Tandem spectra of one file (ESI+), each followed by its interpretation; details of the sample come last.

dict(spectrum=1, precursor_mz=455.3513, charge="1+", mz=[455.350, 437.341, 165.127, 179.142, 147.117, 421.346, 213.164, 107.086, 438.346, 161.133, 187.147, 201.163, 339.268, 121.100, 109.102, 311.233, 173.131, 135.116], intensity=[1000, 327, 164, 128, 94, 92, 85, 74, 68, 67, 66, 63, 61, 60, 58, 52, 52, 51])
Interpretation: The ion is C30H47O3+. It comes off at 612 s.
Fragment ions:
  455.350 precursor
  437.341 C30H45O2+ (loss of H2O)
  339.268 C24H35O+ (loss of C6H12O2)
  311.233 C22H31O+ (loss of C8H16O2)
  213.164 C16H21+
  201.163 C15H21+
  187.147 C14H19+
  179.142 C12H19O+
  173.131 C13H17+
  165.127 C11H17O+
  109.102 C8H13+
  107.086 C8H11+

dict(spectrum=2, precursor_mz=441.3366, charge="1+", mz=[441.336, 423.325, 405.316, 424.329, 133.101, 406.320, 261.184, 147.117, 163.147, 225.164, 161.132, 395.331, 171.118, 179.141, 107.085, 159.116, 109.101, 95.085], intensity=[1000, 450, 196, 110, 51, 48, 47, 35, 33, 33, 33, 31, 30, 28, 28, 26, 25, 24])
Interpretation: The ion is C29H45O3+. It comes off at 614 s.
Fragment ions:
  441.336 precursor
  423.325 C29H43O2+ (loss of H2O)
  405.316 C29H41O+ (loss of 2 H2O)
  395.331 C28H43O+ (loss of CH2O2)
  261.184 C17H25O2+ (loss of C12H20O)
  225.164 C17H21+
  179.141 C12H19O+
  171.118 C13H15+
  109.101 C8H13+
  107.085 C8H11+
  95.085 C7H11+

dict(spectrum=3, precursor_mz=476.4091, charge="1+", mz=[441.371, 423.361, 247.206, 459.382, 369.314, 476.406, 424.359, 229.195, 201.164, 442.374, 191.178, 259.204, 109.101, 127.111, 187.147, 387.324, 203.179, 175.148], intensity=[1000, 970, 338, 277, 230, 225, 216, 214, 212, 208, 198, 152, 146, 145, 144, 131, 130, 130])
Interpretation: The ion is C30H54NO3+. It comes off at 615 s.
Fragment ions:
  476.406 precursor
  459.382 C30H51O3+ (loss of NH3)
  441.371 C30H49O2+ (loss of H2O + NH3)
  424.359 C29H46NO+ (loss of CH8O2)
  423.361 C30H47O+ (loss of 2 H2O + NH3)
  387.324 C26H43O2+ (loss of C4H11NO)
  259.204 C18H27O+
  247.206 C17H27O+
  229.195 C17H25+
  203.179 C15H23+
  201.164 C15H21+
  191.178 C14H23+
  187.147 C14H19+
  127.111 C8H15O+
  109.101 C8H13+

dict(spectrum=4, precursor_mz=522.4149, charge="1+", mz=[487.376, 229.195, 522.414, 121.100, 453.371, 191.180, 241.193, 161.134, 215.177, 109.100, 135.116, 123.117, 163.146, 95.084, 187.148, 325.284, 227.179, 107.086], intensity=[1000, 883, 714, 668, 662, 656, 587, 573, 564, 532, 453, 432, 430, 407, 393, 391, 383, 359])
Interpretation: Ion C31H56NO5+, likely [M+NH4]+ of C31H52O5; structure open. It comes off at 615 s.
Fragment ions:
  522.414 precursor
  487.376 C31H51O4+ (loss of H2O + NH3)
  241.193 C18H25+
  229.195 C17H25+
  227.179 C17H23+
  215.177 C16H23+
  191.180 C14H23+
  187.148 C14H19+
  109.100 C8H13+
  107.086 C8H11+
  95.084 C7H11+

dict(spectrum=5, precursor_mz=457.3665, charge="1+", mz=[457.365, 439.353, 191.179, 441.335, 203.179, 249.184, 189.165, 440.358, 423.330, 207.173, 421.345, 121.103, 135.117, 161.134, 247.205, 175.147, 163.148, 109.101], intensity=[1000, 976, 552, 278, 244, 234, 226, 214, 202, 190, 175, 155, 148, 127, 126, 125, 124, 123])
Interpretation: The ion is C30H49O3+. It comes off at 616 s.
Fragment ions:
  457.365 precursor
  441.335 C29H45O3+ (loss of CH4)
  439.353 C30H47O2+ (loss of H2O)
  423.330 C29H43O2+ (loss of CH6O)
  421.345 C30H45O+ (loss of 2 H2O)
  249.184 C16H25O2+
  247.205 C17H27O+
  207.173 C14H23O+
  203.179 C15H23+
  191.179 C14H23+
  189.165 C14H21+
  109.101 C8H13+

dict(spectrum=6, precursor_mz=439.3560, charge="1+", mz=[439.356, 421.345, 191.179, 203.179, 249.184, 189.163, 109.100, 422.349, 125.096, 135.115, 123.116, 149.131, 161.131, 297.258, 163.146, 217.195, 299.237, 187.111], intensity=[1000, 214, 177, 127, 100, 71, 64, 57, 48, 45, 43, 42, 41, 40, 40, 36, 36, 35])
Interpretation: The ion is C30H47O2+. It comes off at 619 s.
Fragment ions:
  439.356 precursor
  421.345 C30H45O+ (loss of H2O)
  299.237 C21H31O+ (loss of C9H16O)
  297.258 C22H33+ (loss of C8H14O2)
  249.184 C16H25O2+ (loss of C14H22)
  217.195 C16H25+
  203.179 C15H23+
  191.179 C14H23+
  189.163 C14H21+
  187.111 C13H15O+
  125.096 C8H13O+
  109.100 C8H13+

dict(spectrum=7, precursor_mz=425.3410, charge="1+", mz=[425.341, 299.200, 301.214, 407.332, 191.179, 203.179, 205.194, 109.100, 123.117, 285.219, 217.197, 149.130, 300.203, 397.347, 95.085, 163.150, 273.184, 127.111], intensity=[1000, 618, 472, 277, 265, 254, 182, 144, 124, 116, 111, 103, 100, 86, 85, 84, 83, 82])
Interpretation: The ion is C29H45O2+. It comes off at 619 s.
Fragment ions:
  425.341 precursor
  407.332 C29H43O+ (loss of H2O)
  397.347 C28H45O+ (loss of CO)
  301.214 C20H29O2+ (loss of C9H16)
  299.200 C20H27O2+ (loss of C9H18)
  285.219 C20H29O+ (loss of C9H16O)
  273.184 C18H25O2+ (loss of C11H20)
  217.197 C16H25+
  205.194 C15H25+
  203.179 C15H23+
  191.179 C14H23+
  127.111 C8H15O+
  109.100 C8H13+
  95.085 C7H11+

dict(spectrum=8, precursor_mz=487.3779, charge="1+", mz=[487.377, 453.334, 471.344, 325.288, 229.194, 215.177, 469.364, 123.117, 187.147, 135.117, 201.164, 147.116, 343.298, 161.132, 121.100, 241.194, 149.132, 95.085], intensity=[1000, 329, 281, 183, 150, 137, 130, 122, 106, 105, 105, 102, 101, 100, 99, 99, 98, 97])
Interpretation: The ion is C31H51O4+. It comes off at 620 s.
Fragment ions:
  487.377 precursor
  471.344 C30H47O4+ (loss of CH4)
  469.364 C31H49O3+ (loss of H2O)
  453.334 C30H45O3+ (loss of CH6O)
  343.298 C24H39O+ (loss of C7H12O3)
  325.288 C24H37+ (loss of C7H14O4)
  241.194 C18H25+
  229.194 C17H25+
  215.177 C16H23+
  201.164 C15H21+
  187.147 C14H19+
  95.085 C7H11+

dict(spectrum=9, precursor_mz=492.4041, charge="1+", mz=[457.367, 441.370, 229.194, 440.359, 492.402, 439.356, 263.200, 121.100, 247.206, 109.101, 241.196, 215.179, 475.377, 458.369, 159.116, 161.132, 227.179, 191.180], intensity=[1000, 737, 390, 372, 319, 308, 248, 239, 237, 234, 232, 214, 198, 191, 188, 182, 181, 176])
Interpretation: Ion C30H54NO4+, likely [M+NH4]+ of C30H50O4; structure open. It comes off at 622 s.
Fragment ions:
  492.402 precursor
  475.377 C30H51O4+ (loss of NH3)
  457.367 C30H49O3+ (loss of H2O + NH3)
  439.356 C30H47O2+ (loss of 2 H2O + NH3)
  263.200 C17H27O2+
  247.206 C17H27O+
  241.196 C18H25+
  229.194 C17H25+
  227.179 C17H23+
  215.179 C16H23+
  191.180 C14H23+
  109.101 C8H13+

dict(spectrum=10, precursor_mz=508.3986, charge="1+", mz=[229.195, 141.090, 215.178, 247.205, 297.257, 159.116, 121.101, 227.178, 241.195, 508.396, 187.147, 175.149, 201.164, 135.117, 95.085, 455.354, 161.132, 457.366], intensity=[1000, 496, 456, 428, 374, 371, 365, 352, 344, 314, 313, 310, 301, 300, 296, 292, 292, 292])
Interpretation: Ion C30H54NO5+, likely [M+NH4]+ of C30H50O5; structure open. It comes off at 630 s.
Fragment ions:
  508.396 precursor
  455.354 C30H47O3+ (loss of 2 H2O + NH3)
  247.205 C17H27O+
  241.195 C18H25+
  229.195 C17H25+
  227.178 C17H23+
  215.178 C16H23+
  201.164 C15H21+
  187.147 C14H19+
  141.090 C8H13O2+
  95.085 C7H11+

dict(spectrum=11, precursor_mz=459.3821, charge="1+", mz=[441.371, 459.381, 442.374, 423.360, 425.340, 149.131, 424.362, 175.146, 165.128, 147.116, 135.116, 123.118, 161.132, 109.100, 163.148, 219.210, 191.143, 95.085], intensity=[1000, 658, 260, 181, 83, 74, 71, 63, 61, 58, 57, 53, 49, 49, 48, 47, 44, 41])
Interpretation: The ion is C30H51O3+. It comes off at 630 s.
Fragment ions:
  459.381 precursor
  441.371 C30H49O2+ (loss of H2O)
  425.340 C29H45O2+ (loss of CH6O)
  423.360 C30H47O+ (loss of 2 H2O)
  219.210 C16H27+
  191.143 C13H19O+
  165.128 C11H17O+
  109.100 C8H13+
  95.085 C7H11+

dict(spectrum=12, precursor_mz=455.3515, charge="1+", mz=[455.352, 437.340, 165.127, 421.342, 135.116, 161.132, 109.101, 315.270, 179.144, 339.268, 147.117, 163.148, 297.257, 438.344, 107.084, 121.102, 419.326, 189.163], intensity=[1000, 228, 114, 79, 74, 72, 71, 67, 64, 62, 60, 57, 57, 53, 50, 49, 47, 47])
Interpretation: The ion is C30H47O3+. It comes off at 631 s.
Fragment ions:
  455.352 precursor
  437.340 C30H45O2+ (loss of H2O)
  419.326 C30H43O+ (loss of 2 H2O)
  339.268 C24H35O+ (loss of C6H12O2)
  315.270 C22H35O+ (loss of C8H12O2)
  297.257 C22H33+ (loss of C8H14O3)
  189.163 C14H21+
  179.144 C12H19O+
  165.127 C11H17O+
  109.101 C8H13+
  107.084 C8H11+

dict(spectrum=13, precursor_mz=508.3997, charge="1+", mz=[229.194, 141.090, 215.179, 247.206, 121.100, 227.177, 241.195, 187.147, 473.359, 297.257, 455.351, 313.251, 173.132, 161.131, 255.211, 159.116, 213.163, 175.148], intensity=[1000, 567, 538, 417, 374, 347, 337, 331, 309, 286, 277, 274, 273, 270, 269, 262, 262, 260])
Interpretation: Ion C30H54NO5+, likely [M+NH4]+ of C30H50O5; structure open. It comes off at 632 s.
Fragment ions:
  473.359 C30H49O4+ (loss of H2O + NH3)
  455.351 C30H47O3+ (loss of 2 H2O + NH3)
  255.211 C19H27+
  247.206 C17H27O+
  241.195 C18H25+
  229.194 C17H25+
  227.177 C17H23+
  215.179 C16H23+
  213.163 C16H21+
  187.147 C14H19+
  173.132 C13H17+
  141.090 C8H13O2+

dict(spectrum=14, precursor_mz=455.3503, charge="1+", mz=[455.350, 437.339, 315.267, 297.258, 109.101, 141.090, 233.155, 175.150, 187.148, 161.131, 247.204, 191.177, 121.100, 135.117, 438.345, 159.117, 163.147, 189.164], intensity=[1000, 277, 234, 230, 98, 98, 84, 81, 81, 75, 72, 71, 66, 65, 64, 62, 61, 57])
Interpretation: The ion is C30H47O3+. It comes off at 639 s.
Fragment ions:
  455.350 precursor
  437.339 C30H45O2+ (loss of H2O)
  315.267 C22H35O+ (loss of C8H12O2)
  297.258 C22H33+ (loss of C8H14O3)
  247.204 C17H27O+
  233.155 C15H21O2+
  191.177 C14H23+
  189.164 C14H21+
  187.148 C14H19+
  141.090 C8H13O2+
  109.101 C8H13+

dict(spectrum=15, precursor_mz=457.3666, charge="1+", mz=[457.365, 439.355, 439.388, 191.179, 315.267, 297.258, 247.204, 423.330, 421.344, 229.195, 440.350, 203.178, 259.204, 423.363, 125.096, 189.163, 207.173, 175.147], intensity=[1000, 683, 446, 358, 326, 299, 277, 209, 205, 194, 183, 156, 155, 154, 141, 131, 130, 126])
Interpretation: The ion is C30H49O3+. It comes off at 644 s.
Fragment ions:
  457.365 precursor
  439.355 C30H47O2+ (loss of H2O)
  421.344 C30H45O+ (loss of 2 H2O)
  315.267 C22H35O+ (loss of C8H14O2)
  297.258 C22H33+ (loss of C8H16O3)
  259.204 C18H27O+ (loss of C12H22O2)
  247.204 C17H27O+
  229.195 C17H25+
  207.173 C14H23O+
  203.178 C15H23+
  191.179 C14H23+
  189.163 C14H21+
  125.096 C8H13O+

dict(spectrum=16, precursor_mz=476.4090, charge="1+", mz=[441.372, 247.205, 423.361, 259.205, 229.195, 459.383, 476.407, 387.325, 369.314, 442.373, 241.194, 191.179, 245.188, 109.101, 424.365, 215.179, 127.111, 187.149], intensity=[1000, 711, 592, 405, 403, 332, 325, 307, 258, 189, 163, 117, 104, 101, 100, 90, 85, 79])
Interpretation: Ion C30H54NO3+, likely [M+NH4]+ of C30H50O3; structure open. It comes off at 645 s.
Fragment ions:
  476.407 precursor
  459.383 C30H51O3+ (loss of NH3)
  441.372 C30H49O2+ (loss of H2O + NH3)
  423.361 C30H47O+ (loss of 2 H2O + NH3)
  387.325 C26H43O2+ (loss of C4H11NO)
  259.205 C18H27O+
  247.205 C17H27O+
  245.188 C17H25O+
  241.194 C18H25+
  229.195 C17H25+
  215.179 C16H23+
  191.179 C14H23+
  187.149 C14H19+
  127.111 C8H15O+
  109.101 C8H13+

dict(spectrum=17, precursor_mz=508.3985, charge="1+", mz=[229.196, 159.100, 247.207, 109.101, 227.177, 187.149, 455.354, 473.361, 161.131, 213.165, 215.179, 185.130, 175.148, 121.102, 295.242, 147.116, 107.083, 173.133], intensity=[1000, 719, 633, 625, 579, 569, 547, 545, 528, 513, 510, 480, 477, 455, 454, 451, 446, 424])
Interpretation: The ion is C30H54NO5+. It comes off at 645 s.
Fragment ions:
  473.361 C30H49O4+ (loss of H2O + NH3)
  455.354 C30H47O3+ (loss of 2 H2O + NH3)
  247.207 C17H27O+
  229.196 C17H25+
  227.177 C17H23+
  215.179 C16H23+
  213.165 C16H21+
  187.149 C14H19+
  185.130 C14H17+
  173.133 C13H17+
  159.100 C8H15O3+
  109.101 C8H13+

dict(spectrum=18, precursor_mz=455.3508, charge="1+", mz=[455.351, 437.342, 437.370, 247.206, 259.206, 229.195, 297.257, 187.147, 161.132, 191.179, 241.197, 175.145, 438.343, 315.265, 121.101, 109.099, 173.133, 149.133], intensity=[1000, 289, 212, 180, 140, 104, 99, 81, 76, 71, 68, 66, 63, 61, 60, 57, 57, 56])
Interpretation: The ion is C30H47O3+. It comes off at 647 s.
Fragment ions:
  455.351 precursor
  437.342 C30H45O2+ (loss of H2O)
  315.265 C22H35O+ (loss of C8H12O2)
  297.257 C22H33+ (loss of C8H14O3)
  259.206 C18H27O+ (loss of C12H20O2)
  247.206 C17H27O+
  241.197 C18H25+
  229.195 C17H25+
  191.179 C14H23+
  187.147 C14H19+
  173.133 C13H17+
  109.099 C8H13+

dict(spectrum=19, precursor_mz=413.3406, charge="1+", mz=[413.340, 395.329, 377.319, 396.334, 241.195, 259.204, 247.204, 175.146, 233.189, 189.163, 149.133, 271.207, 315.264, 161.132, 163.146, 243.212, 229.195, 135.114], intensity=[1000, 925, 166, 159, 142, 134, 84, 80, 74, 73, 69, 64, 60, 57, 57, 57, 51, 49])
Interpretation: Best ion formula, uncertain: C28H45O2+. It comes off at 648 s.
Fragment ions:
  413.340 precursor
  395.329 C28H43O+ (loss of H2O)
  377.319 C28H41+ (loss of 2 H2O)
  315.264 C22H35O+ (loss of C6H10O)
  271.207 C19H27O+ (loss of C9H18O)
  259.204 C18H27O+ (loss of C10H18O)
  247.204 C17H27O+ (loss of C11H18O)
  243.212 C18H27+ (loss of C10H18O2)
  241.195 C18H25+ (loss of C10H20O2)
  233.189 C16H25O+ (loss of C12H20O)
  229.195 C17H25+ (loss of C11H20O2)
  189.163 C14H21+

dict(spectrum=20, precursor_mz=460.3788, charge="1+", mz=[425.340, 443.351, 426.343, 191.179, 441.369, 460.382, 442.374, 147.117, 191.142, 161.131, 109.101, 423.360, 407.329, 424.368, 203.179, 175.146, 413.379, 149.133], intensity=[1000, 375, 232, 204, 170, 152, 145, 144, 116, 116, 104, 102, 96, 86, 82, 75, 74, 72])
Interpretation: Ion C29H50NO3+, likely [M+NH4]+ of C29H46O3; structure open. It comes off at 649 s.
Fragment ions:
  460.382 precursor
  443.351 C29H47O3+ (loss of NH3)
  425.340 C29H45O2+ (loss of H2O + NH3)
  407.329 C29H43O+ (loss of 2 H2O + NH3)
  203.179 C15H23+
  191.179 C14H23+
  191.142 C13H19O+
  109.101 C8H13+

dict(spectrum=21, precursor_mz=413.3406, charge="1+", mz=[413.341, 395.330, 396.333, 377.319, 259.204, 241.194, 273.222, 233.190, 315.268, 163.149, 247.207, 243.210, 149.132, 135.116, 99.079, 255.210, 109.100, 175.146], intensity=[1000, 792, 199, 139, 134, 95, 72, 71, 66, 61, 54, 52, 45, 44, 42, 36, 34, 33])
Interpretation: Best ion formula, uncertain: C28H45O2+. It comes off at 651 s.
Fragment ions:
  413.341 precursor
  395.330 C28H43O+ (loss of H2O)
  377.319 C28H41+ (loss of 2 H2O)
  315.268 C22H35O+ (loss of C6H10O)
  273.222 C19H29O+ (loss of C9H16O)
  259.204 C18H27O+ (loss of C10H18O)
  255.210 C19H27+ (loss of C9H18O2)
  247.207 C17H27O+ (loss of C11H18O)
  243.210 C18H27+ (loss of C10H18O2)
  241.194 C18H25+ (loss of C10H20O2)
  233.190 C16H25O+ (loss of C12H20O)
  109.100 C8H13+
  99.079 C6H11O+

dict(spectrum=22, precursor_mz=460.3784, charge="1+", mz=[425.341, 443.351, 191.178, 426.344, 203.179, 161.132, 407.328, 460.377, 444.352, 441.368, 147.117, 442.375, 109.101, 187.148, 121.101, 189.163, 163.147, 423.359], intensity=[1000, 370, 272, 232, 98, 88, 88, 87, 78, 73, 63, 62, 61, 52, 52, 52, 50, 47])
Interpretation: Ion C29H50NO3+, likely [M+NH4]+ of C29H46O3; structure open. It comes off at 652 s.
Fragment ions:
  460.377 precursor
  443.351 C29H47O3+ (loss of NH3)
  425.341 C29H45O2+ (loss of H2O + NH3)
  407.328 C29H43O+ (loss of 2 H2O + NH3)
  203.179 C15H23+
  191.178 C14H23+
  189.163 C14H21+
  187.148 C14H19+
  109.101 C8H13+

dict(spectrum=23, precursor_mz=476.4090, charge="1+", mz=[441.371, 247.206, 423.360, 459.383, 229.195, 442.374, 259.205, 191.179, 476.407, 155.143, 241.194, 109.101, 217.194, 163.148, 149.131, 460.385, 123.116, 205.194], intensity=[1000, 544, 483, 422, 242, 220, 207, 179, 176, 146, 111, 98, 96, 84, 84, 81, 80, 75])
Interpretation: Ion C30H54NO3+, likely [M+NH4]+ of C30H50O3; structure open. It comes off at 652 s.
Fragment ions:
  476.407 precursor
  459.383 C30H51O3+ (loss of NH3)
  441.371 C30H49O2+ (loss of H2O + NH3)
  423.360 C30H47O+ (loss of 2 H2O + NH3)
  259.205 C18H27O+
  247.206 C17H27O+
  241.194 C18H25+
  229.195 C17H25+
  217.194 C16H25+
  205.194 C15H25+
  191.179 C14H23+
  155.143 C10H19O+
  109.101 C8H13+

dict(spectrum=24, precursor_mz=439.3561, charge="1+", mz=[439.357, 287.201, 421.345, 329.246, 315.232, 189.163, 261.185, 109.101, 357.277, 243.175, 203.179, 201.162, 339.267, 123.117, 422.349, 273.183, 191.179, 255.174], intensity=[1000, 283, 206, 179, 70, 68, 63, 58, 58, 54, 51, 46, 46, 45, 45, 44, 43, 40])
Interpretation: The ion is C30H47O2+. It comes off at 656 s.
Fragment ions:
  439.357 precursor
  421.345 C30H45O+ (loss of H2O)
  357.277 C24H37O2+ (loss of C6H10)
  339.267 C24H35O+ (loss of C6H12O)
  329.246 C22H33O2+ (loss of C8H14)
  315.232 C21H31O2+ (loss of C9H16)
  287.201 C19H27O2+ (loss of C11H20)
  273.183 C18H25O2+ (loss of C12H22)
  261.185 C17H25O2+ (loss of C13H22)
  255.174 C18H23O+ (loss of C12H24O)
  243.175 C17H23O+ (loss of C13H24O)
  203.179 C15H23+
  201.162 C15H21+
  191.179 C14H23+
  189.163 C14H21+
  109.101 C8H13+

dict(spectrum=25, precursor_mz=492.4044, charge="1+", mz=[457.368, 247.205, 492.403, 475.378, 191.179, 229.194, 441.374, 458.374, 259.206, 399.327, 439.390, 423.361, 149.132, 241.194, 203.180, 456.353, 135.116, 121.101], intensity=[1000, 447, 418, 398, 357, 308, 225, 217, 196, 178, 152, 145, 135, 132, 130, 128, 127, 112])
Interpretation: Ion C30H54NO4+, likely [M+NH4]+ of C30H50O4; structure open. It comes off at 657 s.
Fragment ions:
  492.403 precursor
  475.378 C30H51O4+ (loss of NH3)
  457.368 C30H49O3+ (loss of H2O + NH3)
  399.327 C27H43O2+ (loss of C3H11NO2)
  259.206 C18H27O+
  247.205 C17H27O+
  241.194 C18H25+
  229.194 C17H25+
  203.180 C15H23+
  191.179 C14H23+

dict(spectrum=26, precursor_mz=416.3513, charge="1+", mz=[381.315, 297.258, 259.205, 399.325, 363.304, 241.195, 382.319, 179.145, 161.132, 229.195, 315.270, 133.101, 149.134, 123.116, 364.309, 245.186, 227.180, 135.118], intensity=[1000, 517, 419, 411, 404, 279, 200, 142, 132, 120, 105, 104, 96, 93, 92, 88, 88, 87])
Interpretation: The ion is C27H46NO2+. It comes off at 658 s.
Fragment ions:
  399.325 C27H43O2+ (loss of NH3)
  381.315 C27H41O+ (loss of H2O + NH3)
  363.304 C27H39+ (loss of 2 H2O + NH3)
  315.270 C22H35O+ (loss of C5H11NO)
  297.258 C22H33+ (loss of C5H13NO2)
  259.205 C18H27O+ (loss of C9H19NO)
  241.195 C18H25+ (loss of C9H21NO2)
  229.195 C17H25+ (loss of C10H21NO2)
  227.180 C17H23+ (loss of C10H23NO2)

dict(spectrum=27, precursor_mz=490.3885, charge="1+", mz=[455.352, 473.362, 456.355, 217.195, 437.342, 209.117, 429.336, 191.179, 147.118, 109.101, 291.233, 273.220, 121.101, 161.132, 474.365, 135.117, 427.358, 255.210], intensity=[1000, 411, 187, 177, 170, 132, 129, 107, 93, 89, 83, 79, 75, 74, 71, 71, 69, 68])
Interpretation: The ion is C30H52NO4+. It comes off at 659 s.
Fragment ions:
  473.362 C30H49O4+ (loss of NH3)
  455.352 C30H47O3+ (loss of H2O + NH3)
  437.342 C30H45O2+ (loss of 2 H2O + NH3)
  429.336 C28H45O3+ (loss of C2H7NO)
  427.358 C29H47O2+ (loss of CH5NO2)
  291.233 C19H31O2+ (loss of C11H21NO2)
  273.220 C19H29O+
  255.210 C19H27+
  217.195 C16H25+
  209.117 C12H17O3+
  191.179 C14H23+
  109.101 C8H13+

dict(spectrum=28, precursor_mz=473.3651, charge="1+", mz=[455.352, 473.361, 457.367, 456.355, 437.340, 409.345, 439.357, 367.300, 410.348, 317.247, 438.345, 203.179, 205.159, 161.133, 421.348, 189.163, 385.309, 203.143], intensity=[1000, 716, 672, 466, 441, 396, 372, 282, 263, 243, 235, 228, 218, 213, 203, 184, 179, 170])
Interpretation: The ion is C30H49O4+. Another ion of the same compound would help confirm this. It comes off at 660 s.
Fragment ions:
  473.361 precursor
  455.352 C30H47O3+ (loss of H2O)
  437.340 C30H45O2+ (loss of 2 H2O)
  409.345 C29H45O+ (loss of CH2O2 + H2O)
  385.309 C26H41O2+ (loss of C4H8O2)
  367.300 C26H39O+ (loss of C4H10O3)
  317.247 C21H33O2+ (loss of C9H16O2)
  205.159 C14H21O+
  203.179 C15H23+
  203.143 C14H19O+
  189.163 C14H21+

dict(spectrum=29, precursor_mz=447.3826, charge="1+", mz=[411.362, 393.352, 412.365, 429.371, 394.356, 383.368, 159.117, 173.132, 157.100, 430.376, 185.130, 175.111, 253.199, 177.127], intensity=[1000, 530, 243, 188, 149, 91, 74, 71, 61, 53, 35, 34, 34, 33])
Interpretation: Level 3: related to the [M+H]+ ion of cholestan-6-oxo-3,5-diol (LMST01010126), CC(C)CCCC(C)C1CCC2C3CC(=O)C4(O)CC(O)CCC4(C)C3CCC12C, with +C2H4 (+28.0313 Da). Ion C29H51O3+, neutral C29H50O3. Treat the relationship as a lead only. It comes off at 661 s.
Fragment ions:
  429.371 C29H49O2+ (loss of H2O)
  411.362 C29H47O+ (loss of 2 H2O)
  393.352 C29H45+ (loss of 3 H2O)
  383.368 C28H47+ (loss of CH2O2 + H2O)
  185.130 C14H17+
  177.127 C12H17O+
  175.111 C12H15O+
  173.132 C13H17+
  157.100 C12H13+

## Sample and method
Source given for the study: eudicotyledons
MS platform: Maxis II q-TOF
Study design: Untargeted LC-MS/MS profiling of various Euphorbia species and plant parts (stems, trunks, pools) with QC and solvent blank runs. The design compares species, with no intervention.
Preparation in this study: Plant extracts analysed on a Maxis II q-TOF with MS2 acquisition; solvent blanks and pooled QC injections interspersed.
Study: Various plant parts
Tags: Euphorbia, LC-MS
